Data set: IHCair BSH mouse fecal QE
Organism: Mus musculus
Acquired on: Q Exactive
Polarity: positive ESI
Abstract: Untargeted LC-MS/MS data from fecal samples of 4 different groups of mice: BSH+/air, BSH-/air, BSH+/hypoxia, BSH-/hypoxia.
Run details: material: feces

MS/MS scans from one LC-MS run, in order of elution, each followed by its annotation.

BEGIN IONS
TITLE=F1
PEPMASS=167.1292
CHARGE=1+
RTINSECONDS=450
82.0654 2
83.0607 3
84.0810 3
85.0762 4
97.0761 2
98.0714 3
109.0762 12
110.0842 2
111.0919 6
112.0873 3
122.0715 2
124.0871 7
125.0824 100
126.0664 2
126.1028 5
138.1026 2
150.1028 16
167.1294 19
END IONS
Peaks explained: 150.1028 C8H12N3+, 125.0824 C5H9N4+, 109.0762 C6H9N2+. Ion C8H15N4+, likely [M+H]+ of C8H14N4; structure open.

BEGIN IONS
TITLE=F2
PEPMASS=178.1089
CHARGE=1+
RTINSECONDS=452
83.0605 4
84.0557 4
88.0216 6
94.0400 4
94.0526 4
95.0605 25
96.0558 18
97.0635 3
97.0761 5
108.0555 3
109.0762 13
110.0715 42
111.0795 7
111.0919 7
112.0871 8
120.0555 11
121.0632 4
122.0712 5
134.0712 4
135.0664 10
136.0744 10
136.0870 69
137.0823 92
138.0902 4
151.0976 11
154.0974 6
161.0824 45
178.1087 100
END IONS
The ion is C8H12N5+.

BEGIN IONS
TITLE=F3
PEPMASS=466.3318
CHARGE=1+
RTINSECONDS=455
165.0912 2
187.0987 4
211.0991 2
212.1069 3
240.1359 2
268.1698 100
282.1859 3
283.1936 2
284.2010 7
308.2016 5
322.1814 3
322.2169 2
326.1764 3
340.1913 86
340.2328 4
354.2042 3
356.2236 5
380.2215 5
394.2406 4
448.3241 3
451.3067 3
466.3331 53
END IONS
Peaks explained: 340.1913 C21H26NO3+, 284.2010 C19H26NO+, 268.1698 C18H22NO+. Tentative composition C30H44NO3+.

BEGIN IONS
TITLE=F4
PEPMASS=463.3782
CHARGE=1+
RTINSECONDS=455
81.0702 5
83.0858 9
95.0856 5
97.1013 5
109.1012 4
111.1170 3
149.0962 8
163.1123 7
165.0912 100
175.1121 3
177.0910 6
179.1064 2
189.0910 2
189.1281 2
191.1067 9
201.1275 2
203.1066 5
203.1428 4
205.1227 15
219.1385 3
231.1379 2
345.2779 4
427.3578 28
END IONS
Assigned ions: 427.3578 C29H47O2+, 205.1227 C13H17O2+, 191.1067 C12H15O2+, 165.0912 C10H13O2+, 149.0962 C10H13O+, 83.0858 C6H11+. Ion C29H51O4+, likely [M+H]+ of C29H50O4; structure open. Likely class: Prenol lipids.
Possible structures for C29H50O4 [M+H]+ (probability): 0.24 Cc1c(C)c2c(c(C)c1O)CCC(C)(CCCC(C)CCCC(C)(O)CCCC(C)(C)O)O2; 0.09 Cc1c(C)c2c(c(C)c1O)CCC(C)(CCCC(C)CC(O)CC(C)CCCC(C)(C)O)O2; 0.67 something else

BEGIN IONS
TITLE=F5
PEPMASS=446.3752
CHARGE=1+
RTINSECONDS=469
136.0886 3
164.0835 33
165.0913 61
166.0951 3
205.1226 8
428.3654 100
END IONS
Assigned ions: 428.3654 C27H46N3O+, 205.1226 C13H17O2+, 165.0913 C10H13O2+. Formula C27H47N3O2 ([M+H]+), rings plus double bonds: 6. No structure assigned.
